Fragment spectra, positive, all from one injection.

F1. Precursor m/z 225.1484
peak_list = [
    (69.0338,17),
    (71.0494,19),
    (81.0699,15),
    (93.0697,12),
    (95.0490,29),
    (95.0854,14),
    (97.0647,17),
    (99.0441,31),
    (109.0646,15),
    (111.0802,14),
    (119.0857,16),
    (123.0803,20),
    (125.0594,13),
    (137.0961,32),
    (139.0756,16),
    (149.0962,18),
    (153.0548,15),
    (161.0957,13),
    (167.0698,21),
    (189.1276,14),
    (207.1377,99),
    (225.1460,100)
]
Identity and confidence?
Unassigned. Retention 196 s.

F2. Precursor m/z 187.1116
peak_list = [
    (55.0548,1,"C4H7+"),
    (107.0491,5,"C7H7O+ (C6H8 lost)"),
    (117.0700,2,"C9H9+ (C4H6O lost)"),
    (121.0648,1,"C8H9O+ (C5H6 lost)"),
    (131.0492,2,"C9H7O+ (C4H8 lost)"),
    (131.0856,4,"C10H11+ (C3H4O lost)"),
    (133.0648,4,"C9H9O+ (C4H6 lost)"),
    (141.0700,2,"C11H9+ (C2H6O lost)"),
    (145.0648,29,"C10H9O+ (C3H6 lost)"),
    (145.1012,4,"C11H13+ (C2H2O lost)"),
    (146.0731,2),
    (158.0728,1),
    (159.0805,12,"C11H11O+ (C2H4 lost)"),
    (159.1166,6,"C12H15+ (CO lost)"),
    (169.1007,2,"C13H13+ (H2O lost)"),
    (172.0878,1),
    (185.0960,1),
    (187.1116,100,"precursor")
]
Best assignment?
Composition C13H15O+; not identified further. Confidence 0.99. Retention 197 s.

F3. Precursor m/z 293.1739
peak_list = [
    (71.0494,31,"C4H7O+"),
    (81.0701,18,"C6H9+"),
    (93.0700,23,"C7H9+"),
    (95.0491,21,"C6H7O+"),
    (95.0855,18,"C7H11+"),
    (97.0649,21,"C6H9O+"),
    (99.0441,27,"C5H7O2+"),
    (107.0855,30,"C8H11+"),
    (109.0648,21,"C7H9O+"),
    (109.1011,22,"C8H13+"),
    (119.0854,26,"C9H11+"),
    (121.1009,22,"C9H13+"),
    (123.0804,26,"C8H11O+"),
    (125.0598,61,"C7H9O2+"),
    (125.0963,24,"C8H13O+"),
    (147.1169,21,"C11H15+"),
    (149.0959,43,"C10H13O+"),
    (153.0910,20,"C9H13O2+"),
    (163.1117,35,"C11H15O+"),
    (207.1012,25,"C12H15O3+ (C5H10O lost)"),
    (275.1643,38,"C17H23O3+ (H2O lost)"),
    (293.1740,100,"precursor")
]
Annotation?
Composition C17H25O4+; not identified further. Confidence 0.99. Retention 197 s.

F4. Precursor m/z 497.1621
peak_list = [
    (95.0489,1,"C6H7O+"),
    (107.0492,18,"C7H7O+"),
    (123.0808,1,"C8H11O+"),
    (125.0210,5,"C4H6NaO3+"),
    (153.0528,2,"C6H10NaO3+"),
    (158.9969,1),
    (162.0288,2,"C7H7NaO3+•"),
    (167.0697,1,"C9H11O3+"),
    (169.0479,4,"C6H10NaO4+"),
    (177.0083,1),
    (178.0647,1),
    (181.0502,3,"C9H9O4+"),
    (185.0460,3),
    (213.0734,7,"C8H14NaO5+"),
    (255.0842,2,"C10H16NaO6+"),
    (259.0899,1),
    (268.0962,5),
    (291.0895,1),
    (357.1176,5,"C16H21O9+"),
    (367.1006,2,"C15H20NaO9+"),
    (437.1416,5,"C19H26NaO10+ (C2H4O2 lost)"),
    (497.1635,100,"precursor")
]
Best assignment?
C21H30NaO12+; most likely C21H30O12 as [M+Na]+. No structure assigned. Confidence 0.98. Retention 197 s.

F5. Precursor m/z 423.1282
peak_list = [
    (89.0594,9,"C4H9O2+"),
    (107.0492,9,"C7H7O+"),
    (111.0439,8,"C6H7O2+"),
    (123.0434,7,"C7H7O2+"),
    (137.0597,20,"C8H9O2+"),
    (151.0750,6,"C9H11O2+"),
    (153.0545,14,"C8H9O3+"),
    (155.0702,13,"C8H11O3+"),
    (165.0547,34,"C9H9O3+"),
    (167.0699,6,"C9H11O3+"),
    (180.0782,26,"C10H12O3+•"),
    (181.0493,100,"C9H9O4+"),
    (182.0542,9),
    (193.0493,15,"C10H9O4+"),
    (197.0443,39,"C9H9O5+"),
    (197.0808,9,"C10H13O4+"),
    (207.0652,18,"C11H11O4+"),
    (208.0728,99,"C11H12O4+•"),
    (209.0767,6),
    (225.0759,25,"C11H13O5+"),
    (226.0833,45,"C11H14O5+•"),
    (405.1869,8)
]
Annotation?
C20H23O10+; most likely C20H22O10 as [M+H]+. No structure assigned. Confidence 0.98. Retention 200 s.
Candidates for C20H22O10 [M+H]+, with the chance of each: COc1cc(C(=O)C(CO)Oc2c(OC)cc(C(=O)O)cc2OC)cc(OC)c1O 0.47; other 0.53

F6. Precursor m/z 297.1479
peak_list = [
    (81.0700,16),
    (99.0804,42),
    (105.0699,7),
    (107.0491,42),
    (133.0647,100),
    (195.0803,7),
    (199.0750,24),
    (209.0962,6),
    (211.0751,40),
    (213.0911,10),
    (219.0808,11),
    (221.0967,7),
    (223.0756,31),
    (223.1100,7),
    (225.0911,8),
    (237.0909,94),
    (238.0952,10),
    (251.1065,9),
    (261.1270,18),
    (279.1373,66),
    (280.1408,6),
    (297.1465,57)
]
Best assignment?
No confident match or formula. Retention 202 s.

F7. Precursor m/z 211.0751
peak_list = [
    (93.0697,3),
    (95.0492,3,"C6H7O+"),
    (95.0855,4),
    (99.0440,10),
    (105.0698,4),
    (107.0855,4),
    (109.0647,4),
    (123.0803,4),
    (125.0960,3),
    (133.1011,4),
    (135.0804,3),
    (153.0700,6,"C12H9+ (C2H2O2 lost)"),
    (153.0907,6),
    (155.0854,15,"C12H11+ (C2O2 lost)"),
    (165.0698,15,"C13H9+ (CH2O2 lost)"),
    (167.0703,5),
    (168.0565,5,"C12H8O+•"),
    (181.0648,7,"C13H9O+ (CH2O lost)"),
    (183.0803,26,"C13H11O+ (CO lost)"),
    (193.0646,5,"C14H9O+ (H2O lost)"),
    (193.1220,4),
    (211.0753,100,"precursor")
]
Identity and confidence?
Composition C14H11O2+; not identified further. Confidence 1.00. Retention 202 s.

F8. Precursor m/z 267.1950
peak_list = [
    (71.0494,13,"C4H7O+"),
    (81.0701,9,"C6H9+"),
    (85.0648,24,"C5H9O+"),
    (93.0698,10,"C7H9+"),
    (97.0647,23,"C6H9O+"),
    (99.0439,13,"C5H7O2+"),
    (107.0855,13,"C8H11+"),
    (109.0647,10,"C7H9O+"),
    (111.0804,21,"C7H11O+"),
    (123.0803,10,"C8H11O+"),
    (125.0963,9,"C8H13O+"),
    (127.1115,14,"C8H15O+"),
    (135.0804,8,"C9H11O+"),
    (145.1010,10,"C11H13+"),
    (151.1117,12,"C10H15O+"),
    (163.1119,19,"C11H15O+"),
    (169.1221,13,"C10H17O2+ (C6H10O lost)"),
    (181.1222,100,"C11H17O2+ (C5H10O lost)"),
    (209.1166,9,"C12H17O3+ (C4H10 lost)"),
    (249.1480,8),
    (249.1848,23,"C16H25O2+ (H2O lost)"),
    (267.1956,23,"precursor")
]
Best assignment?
Composition C16H27O3+; not identified further. Confidence 0.98. Retention 202 s.

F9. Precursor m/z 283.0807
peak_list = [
    (57.0339,5,"C3H5O+"),
    (85.0284,12,"C4H5O2+"),
    (140.0466,15,"C7H8O3+•"),
    (155.0702,8,"C8H11O3+"),
    (181.0494,100,"C9H9O4+"),
    (182.0528,5),
    (283.0804,23,"precursor")
]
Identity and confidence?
C13H15O7+; most likely C13H14O7 as [M+H]+. No structure assigned. Likely class: Benzene and substituted derivatives. Confidence 0.80. Retention 204 s.
Candidates for C13H14O7 [M+H]+, with the chance of each: COc1cc(C(=O)OC2COC(=O)C2)cc(OC)c1O (in silico) 0.19; other 0.81

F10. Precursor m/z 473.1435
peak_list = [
    (181.0495,100,"C9H9O4+"),
    (182.0526,4),
    (215.0703,5,"C13H11O3+"),
    (216.0780,4),
    (232.0731,6),
    (244.0722,6),
    (247.0963,27,"C14H15O4+"),
    (275.0911,62,"C15H15O5+"),
    (293.1012,5,"C15H17O6+")
]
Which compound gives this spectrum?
Composition C24H25O10+; not identified further. Confidence 0.98. Retention 205 s.

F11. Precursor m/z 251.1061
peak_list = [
    (93.0699,2,"C7H9+"),
    (95.0489,2,"C6H7O+"),
    (99.0439,3,"C5H7O2+"),
    (107.0855,3),
    (109.0645,3,"C7H9O+"),
    (121.0647,3,"C8H9O+"),
    (123.0803,2),
    (135.0801,2,"C9H11O+"),
    (147.1164,3),
    (191.0696,2),
    (191.1066,2),
    (205.1010,9,"C16H13+ (CH2O2 lost)"),
    (209.0971,2),
    (210.0678,3,"C14H10O2+•"),
    (223.0758,21,"C15H11O2+ (C2H4 lost)"),
    (223.1116,15,"C16H15O+ (CO lost)"),
    (233.0963,11,"C17H13O+ (H2O lost)"),
    (233.1168,2),
    (233.1524,2),
    (236.0833,7,"C16H12O2+•"),
    (237.0907,2,"C16H13O2+ (CH2 lost)"),
    (251.1062,100,"precursor")
]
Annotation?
Composition C17H15O2+; not identified further. Confidence 1.00. Retention 208 s.

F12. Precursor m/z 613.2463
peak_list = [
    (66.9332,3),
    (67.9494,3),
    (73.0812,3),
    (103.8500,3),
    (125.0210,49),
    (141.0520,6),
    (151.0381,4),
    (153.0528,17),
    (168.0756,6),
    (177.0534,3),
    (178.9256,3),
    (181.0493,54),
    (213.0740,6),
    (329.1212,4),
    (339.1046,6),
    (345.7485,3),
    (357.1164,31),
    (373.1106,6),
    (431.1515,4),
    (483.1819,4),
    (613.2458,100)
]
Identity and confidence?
Unknown. Retention 210 s.

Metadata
Species: Homo sapiens
Mass spectrometer: Q Exactive
Time: visit 2
Method: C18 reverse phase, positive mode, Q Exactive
Treatment: baseline (normal sleep)
Material: stool
Extract: ethanol-water (9:1)
Title: ONR Primary - Stool
